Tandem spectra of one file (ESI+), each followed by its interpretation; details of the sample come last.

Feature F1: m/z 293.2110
55.0549:29[C4H7+] 67.0548:47[C5H7+] 69.0705:74[C5H9+] 79.0547:33[C6H7+] 81.0704:69[C6H9+] 83.0497:25 83.0859:22[C6H11+] 91.0546:38[C7H7+] 93.0702:59[C7H9+] 95.0496:16[C6H7O+] 95.0859:61[C7H11+] 105.0701:77[C8H9+] 107.0492:19[C7H7O+] 107.0858:58[C8H11+] 109.0649:25[C7H9O+] 109.1013:36[C8H13+] 119.0857:41[C9H11+] 121.0650:29[C8H9O+] 121.1013:35 123.0805:19[C8H11O+] 131.0855:42[C10H11+] 133.1012:79[C10H13+] 135.0805:15[C9H11O+] 135.1168:21 137.0962:15[C9H13O+] 145.1011:43[C11H13+] 147.1168:65[C11H15+] 149.0962:21[C10H13O+] 151.1115:24[C10H15O+] 159.1166:28[C12H15+] 163.1117:21[C11H15O+] 173.1324:19[C13H17+] 257.1898:22[C18H25O+ (2 H2O lost)] 275.2003:100[C18H27O2+ (H2O lost)] 276.2037:39 293.2099:25[C18H29O3+ (precursor)]
-> FA 18:2;O3, C18H32O5, [M+H-2H2O]+ (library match). Observed at 5.1 min.

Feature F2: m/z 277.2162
55.0548:16[C4H7+] 57.0704:4[C4H9+] 67.0548:34[C5H7+] 69.0705:23[C5H9+] 79.0547:45[C6H7+] 81.0703:58[C6H9+] 83.0860:20[C6H11+] 91.0545:14[C7H7+] 93.0702:100[C7H9+] 95.0859:39[C7H11+] 97.1016:12[C7H13+] 105.0702:17[C8H9+] 107.0857:76[C8H11+] 109.1014:25[C8H13+] 111.0806:8[C7H11O+] 119.0857:21[C9H11+] 121.1013:74 131.0854:12[C10H11+] 133.1011:22[C10H13+] 135.1168:93 136.1204:4 145.1010:8[C11H13+] 147.1166:15[C11H15+] 149.1322:45[C11H17+] 159.1167:8[C12H15+] 161.1324:12[C12H17+] 163.1476:10[C12H19+] 175.1481:4[C13H19+] 185.1319:4 235.1689:9[C15H23O2+ (C3H6 lost)] 259.2041:8 277.2162:30[C18H29O2+ (precursor)]
-> [M+H-H2O]+ of FA 18:3;O, C18H30O3; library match, given at the level the spectrum supports. Observed at 5.2 min.

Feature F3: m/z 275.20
55.0183:5[C3H3O+] 55.0548:23[C4H7+] 67.0548:27[C5H7+] 69.0705:36[C5H9+] 79.0546:22[C6H7+] 81.0703:27[C6H9+] 83.0861:13[C6H11+] 85.0650:4 91.0546:53[C7H7+] 93.0701:34[C7H9+] 95.0859:31[C7H11+] 97.0650:7[C6H9O+] 105.0701:73[C8H9+] 107.0855:32[C8H11+] 109.0653:4[C7H9O+] 109.1012:21[C8H13+] 111.1169:8 117.0697:6[C9H9+] 119.0857:77[C9H11+] 121.1012:20 131.0854:20[C10H11+] 133.1010:100[C10H13+] 135.0804:7[C9H11O+] 135.1170:8 145.1011:31[C11H13+] 147.1168:65[C11H15+] 149.0957:8[C10H13O+] 157.1005:4[C12H13+] 159.1165:24[C12H15+] 161.1323:13[C12H17+] 163.1118:6[C11H15O+] 173.1322:9[C13H17+] 197.1325:6 215.1811:5 257.1888:8 275.2007:69[C18H27O2+ (precursor)]
-> Lipid FA 18:4;O (C18H28O3, [M+H-H2O]+), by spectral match. Observed at 5.3 min.

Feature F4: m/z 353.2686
55.0549:9[C4H7+] 57.0706:10[C4H9+] 67.0549:80[C5H7+] 69.0704:16[C5H9+] 71.0498:4[C4H7O+] 79.0547:32[C6H7+] 81.0704:100[C6H9+] 83.0860:13[C6H11+] 91.0546:14[C7H7+] 93.0703:59[C7H9+] 95.0860:80[C7H11+] 97.0654:5 105.0702:20[C8H9+] 107.0860:48[C8H11+] 109.1015:55[C8H13+] 117.0699:5[C9H9+] 119.0858:22[C9H11+] 121.1014:70 123.1170:26[C9H15+] 131.0858:25[C10H11+] 133.1012:24[C10H13+] 135.1170:50 137.1325:10[C10H17+] 145.1015:30[C11H13+] 147.1170:19[C11H15+] 149.1326:41[C11H17+] 159.1168:16[C12H15+] 161.1326:20[C12H17+] 163.1479:16[C12H19+] 173.1323:25[C13H17+] 176.9849:9 187.0071:6 187.1488:16[C14H19+] 191.0010:13 243.2110:16[C18H27+] 261.2213:57[C18H29O+ (C3H8O3 lost)]
-> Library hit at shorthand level: MG 18:3 | C21H36O4 | [M+H]+. Observed at 5.3 min.

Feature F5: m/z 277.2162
55.0549:11[C4H7+] 67.0549:25[C5H7+] 69.0705:15[C5H9+] 79.0548:51[C6H7+] 81.0704:32[C6H9+] 83.0860:9[C6H11+] 91.0546:11[C7H7+] 93.0703:100[C7H9+] 95.0860:28[C7H11+] 97.1014:4[C7H13+] 105.0703:10[C8H9+] 107.0858:61[C8H11+] 109.1015:14[C8H13+] 119.0859:12[C9H11+] 121.1014:66 133.1013:14[C10H13+] 135.1169:63 147.1171:10[C11H15+] 149.1326:24[C11H17+] 163.1481:5[C12H19+] 277.2151:8[C18H29O2+ (precursor)]
-> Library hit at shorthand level: FA 18:3;O | C18H30O3 | [M+H-H2O]+. Observed at 5.3 min.

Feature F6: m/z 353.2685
55.0549:9[C4H7+] 57.0705:5[C4H9+] 67.0549:75[C5H7+] 69.0705:16[C5H9+] 71.0860:5 79.0548:36[C6H7+] 81.0704:100[C6H9+] 83.0861:12[C6H11+] 91.0548:16[C7H7+] 93.0702:64[C7H9+] 95.0859:80[C7H11+] 105.0701:20[C8H9+] 107.0857:57[C8H11+] 109.1014:45[C8H13+] 117.0701:5[C9H9+] 119.0858:19[C9H11+] 121.1013:51 123.1167:22[C9H15+] 131.0856:30[C10H11+] 133.1013:21[C10H13+] 135.1169:51 137.1325:11[C10H17+] 145.1016:23[C11H13+] 147.1165:18[C11H15+] 149.1323:37[C11H17+] 159.1168:22[C12H15+] 161.1324:17[C12H17+] 163.1479:23[C12H19+] 173.1324:26[C13H17+] 177.1636:4[C13H21+] 187.1478:11[C14H19+] 201.0225:4 243.2104:16[C18H27+] 261.2217:33[C18H29O+ (C3H8O3 lost)]
-> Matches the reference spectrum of MG 18:3: C21H36O4, ion [M+H]+. Double-bond position and branching are not determined. Observed at 5.3 min.

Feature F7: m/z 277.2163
55.0550:14[C4H7+] 67.0549:24[C5H7+] 69.0706:16[C5H9+] 79.0548:62[C6H7+] 81.0705:36[C6H9+] 83.0861:10[C6H11+] 91.0548:9[C7H7+] 93.0704:100[C7H9+] 95.0860:30[C7H11+] 97.1015:6[C7H13+] 105.0703:11[C8H9+] 107.0859:66[C8H11+] 109.1015:17[C8H13+] 119.0856:11[C9H11+] 121.1014:68 131.0854:5[C10H11+] 133.1012:14[C10H13+] 135.1170:59 147.1167:9[C11H15+] 149.1327:26[C11H17+] 161.1328:6[C12H17+] 163.1486:7[C12H19+] 277.2166:11[C18H29O2+ (precursor)]
-> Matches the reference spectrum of FA 18:3;O: C18H30O3, ion [M+H-H2O]+. Observed at 5.3 min.

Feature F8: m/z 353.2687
55.0549:10[C4H7+] 57.0705:8[C4H9+] 67.0548:69[C5H7+] 69.0704:14[C5H9+] 71.0860:12 79.0547:39[C6H7+] 81.0703:100[C6H9+] 83.0859:10[C6H11+] 91.0544:15[C7H7+] 93.0702:64[C7H9+] 95.0859:93[C7H11+] 97.1013:6[C7H13+] 99.0806:6[C6H11O+] 105.0701:18[C8H9+] 107.0857:59[C8H11+] 109.1014:44[C8H13+] 117.0700:13[C9H9+] 119.0855:19[C9H11+] 121.1012:57 123.1169:21[C9H15+] 131.0856:31[C10H11+] 133.1012:15[C10H13+] 135.1168:47 137.1325:9[C10H17+] 145.1010:25[C11H13+] 147.1166:21[C11H15+] 149.1324:36[C11H17+] 159.1168:21[C12H15+] 161.1321:16[C12H17+] 163.1480:16[C12H19+] 173.1323:24[C13H17+] 187.1479:16[C14H19+] 191.0003:6 201.1634:6 243.2101:23 261.2210:35[C18H29O+ (C3H8O3 lost)]
-> [M+H]+ of MG 18:3, C21H36O4; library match, given at the level the spectrum supports. Observed at 5.4 min.

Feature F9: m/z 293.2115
55.0550:53[C4H7+] 57.0344:21[C3H5O+] 67.0550:72[C5H7+] 69.0341:18[C4H5O+] 69.0706:39[C5H9+] 71.0497:22[C4H7O+] 79.0549:48[C6H7+] 81.0705:93[C6H9+] 83.0861:47[C6H11+] 91.0547:36[C7H7+] 93.0704:66[C7H9+] 95.0498:41[C6H7O+] 95.0861:66[C7H11+] 97.0653:17[C6H9O+] 97.1018:30[C7H13+] 105.0704:49[C8H9+] 107.0860:100[C8H11+] 109.0654:23[C7H9O+] 109.1016:37[C8H13+] 111.0809:16[C7H11O+] 119.0861:46[C9H11+] 121.1015:43 123.0811:22[C8H11O+] 125.0965:21[C8H13O+] 131.0858:32[C10H11+] 133.1017:48[C10H13+] 135.0809:23[C9H11O+] 135.1167:23 137.0961:18[C9H13O+] 145.1017:31[C11H13+] 147.1172:33[C11H15+] 149.0961:28[C10H13O+] 159.1175:19[C12H15+] 219.1746:19 275.2011:26[C18H27O2+ (H2O lost)] 293.2111:46[C18H29O3+ (precursor)]
-> Lipid FA 18:3;O2 (C18H30O4, [M+H-H2O]+), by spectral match. Observed at 5.4 min.

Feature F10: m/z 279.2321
55.0549:10[C4H7+] 57.0706:5[C4H9+] 60.0562:6 61.0112:6 67.0548:77[C5H7+] 69.0706:22[C5H9+] 79.0548:17[C6H7+] 81.0704:100[C6H9+] 83.0861:11[C6H11+] 91.0545:9[C7H7+] 93.0702:39[C7H9+] 94.0736:7 95.0859:90[C7H11+] 97.1016:7[C7H13+] 105.0703:8[C8H9+] 107.0860:21[C8H11+] 109.1014:36[C8H13+] 119.0859:8[C9H11+] 121.1013:19 122.1046:8 123.1168:18[C9H15+] 131.0853:6[C10H11+] 133.1011:8[C10H13+] 135.1170:13 136.1201:8 137.1327:7[C10H17+] 147.1168:7[C11H15+] 149.0232:26 149.1324:9[C11H17+] 161.1326:6 170.1290:6 207.0651:46 279.2312:5[C18H31O2+ (precursor)]
-> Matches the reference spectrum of FA 18:2;O: C18H32O3, ion [M+H-H2O]+. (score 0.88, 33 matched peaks). Observed at 5.5 min.

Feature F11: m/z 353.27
55.0548:15[C4H7+] 57.0704:13[C4H9+] 67.0548:74[C5H7+] 69.0705:18[C5H9+] 71.0859:16 79.0547:39[C6H7+] 81.0703:100[C6H9+] 83.0858:15[C6H11+] 91.0545:13[C7H7+] 93.0702:66[C7H9+] 95.0858:83[C7H11+] 97.0650:6 97.1018:5[C7H13+] 99.0806:9[C6H11O+] 105.0700:18[C8H9+] 107.0858:58[C8H11+] 109.1014:36[C8H13+] 111.0805:5[C7H11O+] 117.0701:10[C9H9+] 119.0859:19[C9H11+] 121.1012:46 123.1167:18[C9H15+] 131.0855:24[C10H11+] 133.1011:25[C10H13+] 135.1167:47 145.1012:18[C11H13+] 147.1165:15[C11H15+] 149.1326:33[C11H17+] 159.1166:15[C12H15+] 161.1323:13[C12H17+] 163.1478:15[C12H19+] 173.1324:20[C13H17+] 177.1635:4[C13H21+] 187.1481:19[C14H19+] 243.2100:17 261.2210:32[C18H29O+ (C3H8O3 lost)]
-> [M+H]+ of MG 18:3, C21H36O4; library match, given at the level the spectrum supports. Observed at 5.5 min.

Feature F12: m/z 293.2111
55.0186:63[C3H3O+] 55.0549:71[C4H7+] 67.0548:66[C5H7+] 69.0705:53[C5H9+] 79.0547:60[C6H7+] 81.0704:100[C6H9+] 83.0860:72[C6H11+] 91.0546:41[C7H7+] 93.0703:77[C7H9+] 95.0495:60[C6H7O+] 95.0859:83[C7H11+] 97.0650:20[C6H9O+] 97.1015:40[C7H13+] 105.0703:39[C8H9+] 107.0493:25[C7H7O+] 107.0859:71[C8H11+] 109.0652:37[C7H9O+] 109.1015:32[C8H13+] 119.0855:51[C9H11+] 121.1015:47 125.0962:63[C8H13O+] 131.0853:32[C10H11+] 133.1012:46[C10H13+] 135.0807:30[C9H11O+] 135.1167:20 145.1010:38[C11H13+] 149.0962:39[C10H13O+] 151.1117:35[C10H15O+] 159.1166:21[C12H15+] 163.1118:30[C11H15O+] 165.1270:20 177.1273:24[C12H17O+] 219.1743:26 247.2054:23 275.2004:44[C18H27O2+ (H2O lost)] 293.2114:41[C18H29O3+ (precursor)]
-> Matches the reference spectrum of FA 18:3;O2: C18H30O4, ion [M+H-H2O]+. Observed at 5.5 min.

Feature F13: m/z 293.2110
55.0184:15[C3H3O+] 55.0549:43[C4H7+] 67.0548:53[C5H7+] 69.0704:28[C5H9+] 79.0547:63[C6H7+] 81.0704:52[C6H9+] 83.0497:14[C5H7O+] 83.0860:51[C6H11+] 91.0546:24[C7H7+] 93.0702:52[C7H9+] 95.0494:24[C6H7O+] 95.0859:29[C7H11+] 97.0651:17[C6H9O+] 97.1014:41[C7H13+] 105.0701:31[C8H9+] 107.0494:29[C7H7O+] 107.0858:80[C8H11+] 108.0892:11 109.0651:11[C7H9O+] 109.1014:31[C8H13+] 117.0699:11[C9H9+] 119.0857:39[C9H11+] 121.1014:42 123.1169:12[C9H15+] 125.0963:40[C8H13O+] 131.0855:17[C10H11+] 133.1012:35[C10H13+] 135.1168:16 145.1011:16[C11H13+] 147.1169:26[C11H15+] 149.0960:100[C10H13O+] 150.0994:18 159.1169:14[C12H15+] 163.1111:17[C11H15O+] 275.2009:24[C18H27O2+ (H2O lost)] 276.2035:12
-> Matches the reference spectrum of FA 18:3;O2: C18H30O4, ion [M+H-H2O]+. Observed at 5.5 min.

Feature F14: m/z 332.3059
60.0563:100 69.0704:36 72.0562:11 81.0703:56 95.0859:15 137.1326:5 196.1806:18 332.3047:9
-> Not annotated. Observed at 5.6 min.

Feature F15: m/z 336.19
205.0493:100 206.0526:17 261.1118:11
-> Unassigned. Observed at 5.6 min.

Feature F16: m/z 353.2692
55.0550:14[C4H7+] 57.0342:10[C3H5O+] 57.0705:8[C4H9+] 67.0550:78[C5H7+] 69.0705:24[C5H9+] 79.0549:33[C6H7+] 81.0705:100[C6H9+] 83.0862:15[C6H11+] 91.0549:13[C7H7+] 93.0704:51[C7H9+] 95.0497:7 95.0861:82[C7H11+] 97.1017:7[C7H13+] 105.0704:17[C8H9+] 107.0859:49[C8H11+] 109.1016:52[C8H13+] 117.0703:7[C9H9+] 119.0858:20[C9H11+] 121.1015:52 123.1173:28[C9H15+] 131.0857:20[C10H11+] 133.1012:22[C10H13+] 135.1169:37 137.1324:8[C10H17+] 145.1013:20[C11H13+] 147.1174:16[C11H15+] 149.1326:30[C11H17+] 152.1156:6 159.1171:12[C12H15+] 161.1330:12[C12H17+] 163.1484:13[C12H19+] 173.1331:17[C13H17+] 175.1486:6[C13H19+] 187.1486:10[C14H19+] 243.2093:12 261.2215:36[C18H29O+ (C3H8O3 lost)]
-> Lipid MG 18:3 (C21H36O4, [M+H]+), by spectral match. Observed at 5.6 min.

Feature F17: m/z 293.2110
55.0548:35[C4H7+] 64.0921:32 64.0959:50 67.0548:60[C5H7+] 69.0704:33[C5H9+] 71.0859:51[C5H11+] 79.0546:37[C6H7+] 81.0703:100[C6H9+] 83.0859:25[C6H11+] 91.0544:34[C7H7+] 93.0702:53[C7H9+] 95.0493:28[C6H7O+] 95.0858:65[C7H11+] 99.0807:13 105.0701:45[C8H9+] 107.0493:12[C7H7O+] 107.0855:50[C8H11+] 109.1015:27[C8H13+] 119.0856:36[C9H11+] 121.0650:10 121.1011:49 123.0804:12[C8H11O+] 125.0962:9[C8H13O+] 131.0854:28[C10H11+] 133.1010:50[C10H13+] 135.0805:14[C9H11O+] 145.1010:14[C11H13+] 147.1166:25[C11H15+] 149.0959:40[C10H13O+] 151.1115:39[C10H15O+] 159.1166:25[C12H15+] 161.0958:26 177.1274:27 247.2051:14[C17H27O+ (CH2O2 lost)] 275.2006:31[C18H27O2+ (H2O lost)] 293.2110:22[C18H29O3+ (precursor)]
-> C18H30O4, seen as [M+H-H2O]+: FA 18:3;O2. Observed at 5.6 min.

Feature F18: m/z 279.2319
55.0549:5[C4H7+] 67.0549:80[C5H7+] 69.0705:8[C5H9+] 79.0547:5[C6H7+] 81.0704:100[C6H9+] 83.0861:6[C6H11+] 93.0703:9[C7H9+] 95.0860:85[C7H11+] 107.0859:7[C8H11+] 109.1015:34[C8H13+] 121.1014:7 123.1171:15[C9H15+] 131.0857:6[C10H11+] 135.1170:7 137.1326:8[C10H17+] 149.1325:4[C11H17+] 173.1327:6
-> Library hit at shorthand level: FA 18:3 | C18H30O2 | [M+H]+. Observed at 5.7 min.

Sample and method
Source: Euphorbiaceae
Mass spectrometer: Q-Exactive Plus
Preparation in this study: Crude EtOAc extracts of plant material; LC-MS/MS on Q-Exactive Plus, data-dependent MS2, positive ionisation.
Material: plant crude extract
Method: Q-Exactive Plus, ddMS2, positive mode
Extract: ethyl acetate
Setting: New Caledonia
Dataset: New Caledonian Euphorbiaceae part2
MassIVE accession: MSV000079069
